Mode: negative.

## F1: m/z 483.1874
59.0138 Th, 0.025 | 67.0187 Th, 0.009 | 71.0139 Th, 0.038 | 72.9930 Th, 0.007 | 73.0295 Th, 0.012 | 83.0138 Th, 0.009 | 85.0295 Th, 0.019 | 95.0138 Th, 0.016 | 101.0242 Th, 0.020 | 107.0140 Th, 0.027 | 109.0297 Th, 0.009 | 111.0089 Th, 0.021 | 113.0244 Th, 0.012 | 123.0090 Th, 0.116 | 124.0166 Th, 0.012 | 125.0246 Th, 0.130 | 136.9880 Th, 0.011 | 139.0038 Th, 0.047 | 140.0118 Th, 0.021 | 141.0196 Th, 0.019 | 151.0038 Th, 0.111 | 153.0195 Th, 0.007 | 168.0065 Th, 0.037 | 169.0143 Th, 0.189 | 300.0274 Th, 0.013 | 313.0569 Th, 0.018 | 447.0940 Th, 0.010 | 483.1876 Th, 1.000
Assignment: Likely formula C23H32O11 ([M-H]-, ion C23H31O11-). Energy setting: 27.5.
Peak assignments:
- 483.1876 precursor
- 313.0569 C13H13O9- loss of C10H18O2
- 169.0143 C7H5O5-
- 168.0065 C7H4O5-•
- 141.0196 C6H5O4-
- 140.0118 C6H4O4-•
- 125.0246 C6H5O3-
- 113.0244 C5H5O3-
- 111.0089 C5H3O3-
- 109.0297 C6H5O2-
- 101.0242 C4H5O3-
- 95.0138 C5H3O2-
- 85.0295 C4H5O2-
- 83.0138 C4H3O2-
- 73.0295 C3H5O2-
- 71.0139 C3H3O2-
- 67.0187 C4H3O-
- 59.0138 C2H3O2-
Ranked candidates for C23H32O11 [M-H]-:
- CC(C)(O)C1CC=C(COC2OC(COC(=O)c3cc(O)c(O)c(O)c3)C(O)C(O)C2O)CC1 (0.10)
- CC1(C)OC2(C)CCC1CC2OC1OC(COC(=O)c2cc(O)c(O)c(O)c2)C(O)C(O)C1O (0.06)
- other (0.84)

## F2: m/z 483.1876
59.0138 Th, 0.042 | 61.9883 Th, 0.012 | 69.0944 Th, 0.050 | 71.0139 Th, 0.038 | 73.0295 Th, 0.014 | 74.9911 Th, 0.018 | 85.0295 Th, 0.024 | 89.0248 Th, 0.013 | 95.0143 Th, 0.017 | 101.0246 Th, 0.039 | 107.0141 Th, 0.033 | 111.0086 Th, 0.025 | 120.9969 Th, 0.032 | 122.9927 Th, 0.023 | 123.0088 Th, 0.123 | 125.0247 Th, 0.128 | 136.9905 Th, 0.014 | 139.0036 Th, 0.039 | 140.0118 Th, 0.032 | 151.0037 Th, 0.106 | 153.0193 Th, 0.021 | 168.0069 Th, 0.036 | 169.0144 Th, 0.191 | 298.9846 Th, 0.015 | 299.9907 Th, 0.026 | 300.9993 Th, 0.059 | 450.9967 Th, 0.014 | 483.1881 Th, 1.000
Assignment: Likely formula C23H32O11 ([M-H]-, ion C23H31O11-). Energy setting: 27.5.
Peak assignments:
- 483.1881 precursor
- 169.0144 C7H5O5-
- 168.0069 C7H4O5-•
- 153.0193 C7H5O4-
- 140.0118 C6H4O4-•
- 125.0247 C6H5O3-
- 111.0086 C5H3O3-
- 101.0246 C4H5O3-
- 95.0143 C5H3O2-
- 89.0248 C3H5O3-
- 85.0295 C4H5O2-
- 73.0295 C3H5O2-
- 71.0139 C3H3O2-
- 59.0138 C2H3O2-
Ranked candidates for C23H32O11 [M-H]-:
- CC(C)(O)C1CC=C(COC2OC(COC(=O)c3cc(O)c(O)c(O)c3)C(O)C(O)C2O)CC1 (0.10)
- CC1(C)OC2(C)CCC1CC2OC1OC(COC(=O)c2cc(O)c(O)c(O)c2)C(O)C(O)C1O (0.06)
- other (0.84)

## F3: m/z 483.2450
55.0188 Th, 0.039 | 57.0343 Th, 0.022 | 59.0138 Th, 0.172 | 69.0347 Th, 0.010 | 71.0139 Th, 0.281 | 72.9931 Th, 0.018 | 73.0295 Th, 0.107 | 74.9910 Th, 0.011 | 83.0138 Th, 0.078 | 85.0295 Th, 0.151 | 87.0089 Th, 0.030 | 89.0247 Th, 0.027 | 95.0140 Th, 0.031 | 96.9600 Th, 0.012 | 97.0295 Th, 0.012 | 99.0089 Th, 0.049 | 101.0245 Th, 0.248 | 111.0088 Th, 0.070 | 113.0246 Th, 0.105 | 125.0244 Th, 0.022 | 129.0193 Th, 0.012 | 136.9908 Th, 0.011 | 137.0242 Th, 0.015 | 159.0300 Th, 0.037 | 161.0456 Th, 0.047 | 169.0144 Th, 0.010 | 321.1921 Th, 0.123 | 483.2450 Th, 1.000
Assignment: The ion is best explained as C21H39O12-. Energy setting: 27.5.
Peak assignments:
- 483.2450 precursor
- 321.1921 C15H29O7- loss of C6H10O5
- 161.0456 C6H9O5-
- 159.0300 C6H7O5-
- 137.0242 C7H5O3-
- 129.0193 C5H5O4-
- 125.0244 C6H5O3-
- 113.0246 C5H5O3-
- 111.0088 C5H3O3-
- 101.0245 C4H5O3-
- 99.0089 C4H3O3-
- 97.0295 C5H5O2-
- 95.0140 C5H3O2-
- 89.0247 C3H5O3-
- 87.0089 C3H3O3-
- 85.0295 C4H5O2-
- 83.0138 C4H3O2-
- 73.0295 C3H5O2-
- 72.9931 C2HO3-
- 71.0139 C3H3O2-
- 59.0138 C2H3O2-
- 57.0343 C3H5O-
- 55.0188 C3H3O-

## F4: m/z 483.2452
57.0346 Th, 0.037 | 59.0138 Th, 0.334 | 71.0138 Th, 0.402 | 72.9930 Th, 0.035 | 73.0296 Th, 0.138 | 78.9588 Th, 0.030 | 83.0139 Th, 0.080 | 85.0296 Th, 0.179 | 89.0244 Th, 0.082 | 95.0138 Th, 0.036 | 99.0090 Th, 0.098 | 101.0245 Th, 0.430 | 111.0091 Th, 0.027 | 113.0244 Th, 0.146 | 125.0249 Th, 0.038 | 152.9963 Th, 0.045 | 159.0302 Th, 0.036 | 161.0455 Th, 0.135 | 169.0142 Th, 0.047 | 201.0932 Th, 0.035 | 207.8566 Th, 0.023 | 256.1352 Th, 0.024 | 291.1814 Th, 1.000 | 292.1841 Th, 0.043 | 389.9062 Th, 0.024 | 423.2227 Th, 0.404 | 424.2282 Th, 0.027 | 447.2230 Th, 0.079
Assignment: The ion is C21H39O12-. Likely class: Fatty Acyls. Energy setting: 27.5.
Peak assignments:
- 447.2230 C21H35O10- loss of 2 H2O
- 423.2227 C19H35O10- loss of C2H4O2
- 291.1814 C14H27O6- loss of C7H12O6
- 169.0142 C7H5O5-
- 161.0455 C6H9O5-
- 113.0244 C5H5O3-
- 101.0245 C4H5O3-
- 99.0090 C4H3O3-
- 89.0244 C3H5O3-
- 85.0296 C4H5O2-
- 83.0139 C4H3O2-
- 73.0296 C3H5O2-
- 71.0138 C3H3O2-
- 59.0138 C2H3O2-

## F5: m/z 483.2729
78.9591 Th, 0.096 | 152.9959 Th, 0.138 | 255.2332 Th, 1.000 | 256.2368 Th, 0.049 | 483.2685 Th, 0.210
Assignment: Level 3: LPG 16:0 | C22H45O9P | [M-H]-. Energy setting: 27.5.
Peak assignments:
- 483.2685 precursor
- 255.2332 C16H31O2-
- 152.9959 C3H6O5P-
- 78.9591 O3P-

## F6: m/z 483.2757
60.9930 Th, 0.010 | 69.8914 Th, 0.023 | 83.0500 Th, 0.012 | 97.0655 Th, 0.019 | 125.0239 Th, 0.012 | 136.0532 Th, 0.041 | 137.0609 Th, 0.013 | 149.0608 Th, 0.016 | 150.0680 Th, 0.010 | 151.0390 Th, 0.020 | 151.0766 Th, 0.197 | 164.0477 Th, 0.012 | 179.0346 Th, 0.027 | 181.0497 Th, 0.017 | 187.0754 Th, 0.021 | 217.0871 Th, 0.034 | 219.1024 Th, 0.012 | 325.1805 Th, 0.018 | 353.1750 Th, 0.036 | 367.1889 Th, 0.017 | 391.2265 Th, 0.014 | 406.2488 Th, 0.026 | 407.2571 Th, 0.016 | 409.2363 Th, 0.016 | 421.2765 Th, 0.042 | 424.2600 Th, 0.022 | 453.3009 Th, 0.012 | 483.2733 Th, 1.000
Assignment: Likely formula C29H40O6 ([M-H]-, ion C29H39O6-). Energy setting: 27.5.
Peak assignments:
- 483.2733 precursor
- 421.2765 C28H37O3- loss of CH2O3
- 353.1750 C22H25O4- loss of C7H14O2
- 325.1805 C21H25O3- loss of C8H14O3
- 219.1024 C13H15O3-
- 217.0871 C13H13O3-
- 179.0346 C9H7O4-
- 151.0766 C9H11O2-
- 149.0608 C9H9O2-
- 137.0609 C8H9O2-
- 136.0532 C8H8O2-•
- 125.0239 C6H5O3-
- 97.0655 C6H9O-
- 83.0500 C5H7O-
- 60.9930 CHO3-

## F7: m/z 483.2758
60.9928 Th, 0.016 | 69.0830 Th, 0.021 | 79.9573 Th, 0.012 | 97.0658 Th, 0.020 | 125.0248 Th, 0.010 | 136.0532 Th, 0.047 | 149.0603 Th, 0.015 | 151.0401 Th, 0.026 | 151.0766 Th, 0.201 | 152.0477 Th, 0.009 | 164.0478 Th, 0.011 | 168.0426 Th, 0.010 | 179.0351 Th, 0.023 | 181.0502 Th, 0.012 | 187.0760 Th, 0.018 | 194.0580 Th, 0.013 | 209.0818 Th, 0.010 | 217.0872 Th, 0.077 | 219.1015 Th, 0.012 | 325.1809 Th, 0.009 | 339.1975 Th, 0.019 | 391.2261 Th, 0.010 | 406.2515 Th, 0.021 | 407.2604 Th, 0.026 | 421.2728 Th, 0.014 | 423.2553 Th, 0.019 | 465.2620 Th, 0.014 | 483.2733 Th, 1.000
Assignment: Likely formula C29H40O6 ([M-H]-, ion C29H39O6-). Energy setting: 27.5.
Peak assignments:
- 483.2733 precursor
- 423.2553 C27H35O4- loss of C2H4O2
- 407.2604 C27H35O3- loss of C2H4O3
- 406.2515 C27H34O3-•
- 339.1975 C22H27O3- loss of C7H12O3
- 325.1809 C21H25O3- loss of C8H14O3
- 217.0872 C13H13O3-
- 209.0818 C11H13O4-
- 187.0760 C12H11O2-
- 181.0502 C9H9O4-
- 179.0351 C9H7O4-
- 151.0766 C9H11O2-
- 151.0401 C8H7O3-
- 149.0603 C9H9O2-
- 136.0532 C8H8O2-•
- 125.0248 C6H5O3-
- 97.0658 C6H9O-
- 60.9928 CHO3-

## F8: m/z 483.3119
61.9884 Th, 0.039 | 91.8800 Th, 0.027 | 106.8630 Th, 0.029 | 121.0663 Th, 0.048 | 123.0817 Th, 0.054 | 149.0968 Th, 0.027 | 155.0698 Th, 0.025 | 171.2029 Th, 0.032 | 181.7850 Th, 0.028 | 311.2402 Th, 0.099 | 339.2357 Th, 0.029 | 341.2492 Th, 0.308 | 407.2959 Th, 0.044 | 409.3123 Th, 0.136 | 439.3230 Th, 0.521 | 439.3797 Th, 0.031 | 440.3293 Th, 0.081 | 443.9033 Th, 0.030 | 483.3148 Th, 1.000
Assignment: The ion is C30H43O5-. Energy setting: 27.5.
Peak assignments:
- 483.3148 precursor
- 439.3230 C29H43O3- loss of CO2
- 409.3123 C28H41O2- loss of C2H2O3
- 407.2959 C28H39O2- loss of C2H4O3
- 341.2492 C23H33O2- loss of C7H10O3
- 149.0968 C10H13O-
- 123.0817 C8H11O-
- 121.0663 C8H9O-

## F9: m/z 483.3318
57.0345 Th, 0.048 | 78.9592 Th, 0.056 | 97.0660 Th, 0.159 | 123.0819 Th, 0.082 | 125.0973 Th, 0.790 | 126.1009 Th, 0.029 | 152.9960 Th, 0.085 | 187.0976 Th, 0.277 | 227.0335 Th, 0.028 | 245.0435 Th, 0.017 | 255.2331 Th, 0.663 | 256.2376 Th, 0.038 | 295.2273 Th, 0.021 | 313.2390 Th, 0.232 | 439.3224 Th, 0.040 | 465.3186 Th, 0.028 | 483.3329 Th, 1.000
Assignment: Likely formula C27H48O7 ([M-H]-, ion C27H47O7-). Energy setting: 27.5.
Peak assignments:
- 483.3329 precursor
- 313.2390 C18H33O4- loss of C9H14O3
- 255.2331 C16H31O2-
- 187.0976 C9H15O4-
- 125.0973 C8H13O-
- 123.0819 C8H11O-
- 97.0660 C6H9O-
- 57.0345 C3H5O-
Ranked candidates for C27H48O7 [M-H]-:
- O=C(O)CCCCCCCCCCCCCCCCC(=O)OC(=O)CCCCCCCC(=O)O (in silico) (0.12)
- other (0.88)

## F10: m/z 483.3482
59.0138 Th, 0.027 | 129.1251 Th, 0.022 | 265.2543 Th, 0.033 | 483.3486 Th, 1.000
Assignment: The ion is C31H47O4-. Energy setting: 27.5.
Peak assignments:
- 483.3486 precursor
- 265.2543 C18H33O-
- 59.0138 C2H3O2-

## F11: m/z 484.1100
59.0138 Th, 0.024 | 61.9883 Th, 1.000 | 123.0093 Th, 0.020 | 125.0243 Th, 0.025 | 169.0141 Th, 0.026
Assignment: Precursor ion composition C20H22NO13-; no structure assigned. Energy setting: 27.5.

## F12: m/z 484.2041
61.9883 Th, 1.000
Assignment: Formula only (level 4): ion C19H34NO13-; adduct uncertain. Energy setting: 27.5.

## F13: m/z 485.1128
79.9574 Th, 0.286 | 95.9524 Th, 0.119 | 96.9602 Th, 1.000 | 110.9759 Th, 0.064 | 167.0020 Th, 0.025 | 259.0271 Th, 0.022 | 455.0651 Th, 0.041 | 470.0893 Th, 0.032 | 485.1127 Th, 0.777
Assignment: Likely formula C21H26O11S ([M-H]-, ion C21H25O11S-). Energy setting: 27.5.
Peak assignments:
- 485.1127 precursor
- 455.0651 C19H19O11S- loss of C2H6
- 110.9759 CH3O4S-
- 96.9602 HO4S-
Ranked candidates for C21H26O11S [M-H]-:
- COc1cc(C(OS(=O)(=O)O)C(CO)Oc2c(OC)cc(C=CCO)cc2OC)ccc1O (in silico) (0.06)
- COc1cc(C(O)C(COS(=O)(=O)O)Oc2c(OC)cc(C=CCO)cc2OC)ccc1O (in silico) (0.05)
- other (0.89)

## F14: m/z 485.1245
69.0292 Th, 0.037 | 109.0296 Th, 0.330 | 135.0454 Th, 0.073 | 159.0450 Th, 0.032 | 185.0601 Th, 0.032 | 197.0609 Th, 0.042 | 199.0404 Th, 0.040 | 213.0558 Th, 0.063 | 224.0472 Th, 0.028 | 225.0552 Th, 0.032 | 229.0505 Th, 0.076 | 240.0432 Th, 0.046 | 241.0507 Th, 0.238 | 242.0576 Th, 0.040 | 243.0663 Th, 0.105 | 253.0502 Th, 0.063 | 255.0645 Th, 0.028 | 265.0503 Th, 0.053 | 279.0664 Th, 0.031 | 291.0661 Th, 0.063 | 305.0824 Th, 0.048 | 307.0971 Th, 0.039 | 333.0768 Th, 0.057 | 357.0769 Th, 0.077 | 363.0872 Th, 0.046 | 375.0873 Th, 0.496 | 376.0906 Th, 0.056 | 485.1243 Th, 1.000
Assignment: The ion is C28H21O8-. Energy setting: 27.5.
Peak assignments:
- 485.1243 precursor
- 375.0873 C22H15O6- loss of C6H6O2
- 363.0872 C21H15O6- loss of C7H6O2
- 357.0769 C22H13O5- loss of C6H8O3
- 333.0768 C20H13O5- loss of C8H8O3
- 307.0971 C19H15O4- loss of C9H6O4
- 305.0824 C19H13O4- loss of C9H8O4
- 291.0661 C18H11O4- loss of C10H10O4
- 279.0664 C17H11O4-
- 265.0503 C16H9O4-
- 253.0502 C15H9O4-
- 243.0663 C14H11O4-
- 241.0507 C14H9O4-
- 229.0505 C13H9O4-
- 225.0552 C14H9O3-
- 213.0558 C13H9O3-
- 199.0404 C12H7O3-
- 197.0609 C13H9O2-
- 185.0601 C12H9O2-
- 159.0450 C10H7O2-
- 135.0454 C8H7O2-
- 109.0296 C6H5O2-

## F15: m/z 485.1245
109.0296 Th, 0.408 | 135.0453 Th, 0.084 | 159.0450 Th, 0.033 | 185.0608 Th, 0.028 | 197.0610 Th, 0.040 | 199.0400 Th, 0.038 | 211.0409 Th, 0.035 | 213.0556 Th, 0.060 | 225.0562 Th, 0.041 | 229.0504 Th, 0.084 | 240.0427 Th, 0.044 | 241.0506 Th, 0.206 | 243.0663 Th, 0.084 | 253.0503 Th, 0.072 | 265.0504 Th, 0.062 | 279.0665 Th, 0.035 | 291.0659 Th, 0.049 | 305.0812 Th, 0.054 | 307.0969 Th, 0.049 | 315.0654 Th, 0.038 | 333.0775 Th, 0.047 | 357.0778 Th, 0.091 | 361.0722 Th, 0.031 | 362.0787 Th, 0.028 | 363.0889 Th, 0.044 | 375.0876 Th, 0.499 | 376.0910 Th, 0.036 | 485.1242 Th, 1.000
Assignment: The ion is C28H21O8-. Energy setting: 27.5.
Peak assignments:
- 485.1242 precursor
- 375.0876 C22H15O6- loss of C6H6O2
- 363.0889 C21H15O6- loss of C7H6O2
- 361.0722 C21H13O6- loss of C7H8O2
- 357.0778 C22H13O5- loss of C6H8O3
- 333.0775 C20H13O5- loss of C8H8O3
- 307.0969 C19H15O4- loss of C9H6O4
- 291.0659 C18H11O4- loss of C10H10O4
- 279.0665 C17H11O4-
- 265.0504 C16H9O4-
- 253.0503 C15H9O4-
- 243.0663 C14H11O4-
- 241.0506 C14H9O4-
- 229.0504 C13H9O4-
- 225.0562 C14H9O3-
- 213.0556 C13H9O3-
- 211.0409 C13H7O3-
- 199.0400 C12H7O3-
- 197.0610 C13H9O2-
- 185.0608 C12H9O2-
- 159.0450 C10H7O2-
- 135.0453 C8H7O2-
- 109.0296 C6H5O2-

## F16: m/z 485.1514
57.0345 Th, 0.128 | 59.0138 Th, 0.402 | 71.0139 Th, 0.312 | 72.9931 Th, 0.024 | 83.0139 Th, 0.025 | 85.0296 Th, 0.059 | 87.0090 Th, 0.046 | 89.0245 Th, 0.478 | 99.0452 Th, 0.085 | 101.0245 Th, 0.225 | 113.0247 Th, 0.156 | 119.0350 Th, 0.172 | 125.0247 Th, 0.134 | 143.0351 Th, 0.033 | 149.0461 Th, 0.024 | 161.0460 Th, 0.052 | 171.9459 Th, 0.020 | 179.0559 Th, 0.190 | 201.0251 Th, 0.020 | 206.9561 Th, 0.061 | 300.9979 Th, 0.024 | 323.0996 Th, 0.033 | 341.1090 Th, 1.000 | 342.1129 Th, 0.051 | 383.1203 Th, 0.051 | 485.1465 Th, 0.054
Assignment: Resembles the [M-H]- spectrum of Melezitose (OCC1OC(OC2C(O)C(CO)OC2(CO)OC2OC(CO)C(O)C(O)C2O)C(O)C(O)C1O, m/z 503.1618); the precursor differs by -H2O. (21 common, 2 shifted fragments) That gives C18H29O15-. The scaffold is a hypothesis. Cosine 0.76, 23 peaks. Energy setting: 27.5.
Peak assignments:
- 485.1465 precursor
- 341.1090 C12H21O11- loss of C6H8O4
- 323.0996 C12H19O10- loss of C6H10O5
- 179.0559 C6H11O6-
- 161.0460 C6H9O5-
- 149.0461 C5H9O5-
- 143.0351 C6H7O4-
- 125.0247 C6H5O3-
- 119.0350 C4H7O4-
- 113.0247 C5H5O3-
- 101.0245 C4H5O3-
- 89.0245 C3H5O3-
- 87.0090 C3H3O3-
- 85.0296 C4H5O2-
- 83.0139 C4H3O2-
- 72.9931 C2HO3-
- 71.0139 C3H3O2-
- 59.0138 C2H3O2-
- 57.0345 C3H5O-

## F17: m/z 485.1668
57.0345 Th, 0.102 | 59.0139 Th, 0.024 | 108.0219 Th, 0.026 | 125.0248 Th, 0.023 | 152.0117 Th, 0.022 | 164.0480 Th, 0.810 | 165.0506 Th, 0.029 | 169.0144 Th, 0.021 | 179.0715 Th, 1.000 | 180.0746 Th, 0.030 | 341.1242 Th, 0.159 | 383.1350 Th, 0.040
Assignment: Likely formula C22H30O12 ([M-H]-, ion C22H29O12-). Energy setting: 27.5.
Peak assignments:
- 383.1350 C18H23O9- loss of C4H6O3
- 341.1242 C16H21O8- loss of C6H8O4
- 179.0715 C10H11O3-
- 164.0480 C9H8O3-•
- 57.0345 C3H5O-

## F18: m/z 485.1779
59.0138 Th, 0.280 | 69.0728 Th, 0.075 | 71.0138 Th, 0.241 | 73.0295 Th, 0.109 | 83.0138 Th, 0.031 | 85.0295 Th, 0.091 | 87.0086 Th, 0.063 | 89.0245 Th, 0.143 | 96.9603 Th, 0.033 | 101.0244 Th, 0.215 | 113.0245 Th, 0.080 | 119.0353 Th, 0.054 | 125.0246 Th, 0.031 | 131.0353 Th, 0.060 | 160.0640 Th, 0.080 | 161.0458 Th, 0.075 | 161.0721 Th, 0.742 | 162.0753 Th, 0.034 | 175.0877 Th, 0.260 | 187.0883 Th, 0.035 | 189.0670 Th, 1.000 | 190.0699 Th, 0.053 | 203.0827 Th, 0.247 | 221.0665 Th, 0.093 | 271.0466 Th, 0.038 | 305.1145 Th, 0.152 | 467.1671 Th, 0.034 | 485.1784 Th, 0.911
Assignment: Likely formula C21H30N2O11 ([M-H]-, ion C21H29N2O11-). Energy setting: 27.5.
Peak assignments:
- 485.1784 precursor
- 305.1145 C15H17N2O5- loss of C6H12O6
- 221.0665 C8H13O7-
- 203.0827 C11H11N2O2-
- 189.0670 C10H9N2O2-
- 175.0877 C10H11N2O-
- 161.0721 C9H9N2O-
- 161.0458 C6H9O5-
- 131.0353 C5H7O4-
- 119.0353 C4H7O4-
- 113.0245 C5H5O3-
- 101.0244 C4H5O3-
- 89.0245 C3H5O3-
- 87.0086 C3H3O3-
- 85.0295 C4H5O2-
- 73.0295 C3H5O2-
- 71.0138 C3H3O2-
- 59.0138 C2H3O2-

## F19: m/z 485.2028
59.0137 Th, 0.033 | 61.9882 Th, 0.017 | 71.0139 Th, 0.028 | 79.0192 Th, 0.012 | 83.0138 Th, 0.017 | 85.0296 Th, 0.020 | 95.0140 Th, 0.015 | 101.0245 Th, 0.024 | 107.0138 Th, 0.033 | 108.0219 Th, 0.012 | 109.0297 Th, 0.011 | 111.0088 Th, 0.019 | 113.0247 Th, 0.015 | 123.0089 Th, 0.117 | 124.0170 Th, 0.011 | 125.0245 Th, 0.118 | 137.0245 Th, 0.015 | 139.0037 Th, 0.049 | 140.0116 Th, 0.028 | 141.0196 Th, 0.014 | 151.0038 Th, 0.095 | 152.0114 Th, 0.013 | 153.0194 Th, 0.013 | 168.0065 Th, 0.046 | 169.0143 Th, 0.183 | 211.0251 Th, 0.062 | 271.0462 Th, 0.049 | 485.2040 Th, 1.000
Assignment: Likely formula C23H34O11 ([M-H]-, ion C23H33O11-). Energy setting: 27.5.
Peak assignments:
- 485.2040 precursor
- 271.0462 C11H11O8-
- 211.0251 C9H7O6-
- 169.0143 C7H5O5-
- 168.0065 C7H4O5-•
- 153.0194 C7H5O4-
- 141.0196 C6H5O4-
- 140.0116 C6H4O4-•
- 137.0245 C7H5O3-
- 125.0245 C6H5O3-
- 113.0247 C5H5O3-
- 111.0088 C5H3O3-
- 109.0297 C6H5O2-
- 101.0245 C4H5O3-
- 95.0140 C5H3O2-
- 85.0296 C4H5O2-
- 83.0138 C4H3O2-
- 79.0192 C5H3O-
- 71.0139 C3H3O2-
- 59.0137 C2H3O2-

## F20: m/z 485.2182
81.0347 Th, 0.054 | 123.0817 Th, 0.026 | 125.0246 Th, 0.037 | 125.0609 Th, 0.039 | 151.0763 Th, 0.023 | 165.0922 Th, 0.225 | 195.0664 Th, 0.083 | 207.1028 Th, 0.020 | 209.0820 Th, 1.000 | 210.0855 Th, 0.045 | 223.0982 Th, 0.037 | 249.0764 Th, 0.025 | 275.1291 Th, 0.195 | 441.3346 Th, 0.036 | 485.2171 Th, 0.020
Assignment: Likely formula C27H34O8 ([M-H]-, ion C27H33O8-). Energy setting: 27.5.
Peak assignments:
- 485.2171 precursor
- 275.1291 C16H19O4-
- 209.0820 C11H13O4-
- 195.0664 C10H11O4-
- 165.0922 C10H13O2-
- 81.0347 C5H5O-

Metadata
Source given for the study: Callistemon rigidus
Acquired on: Q Exactive
Project: Reference metabolome of Callistemon rigidus, several tissues, redundant spectra removed
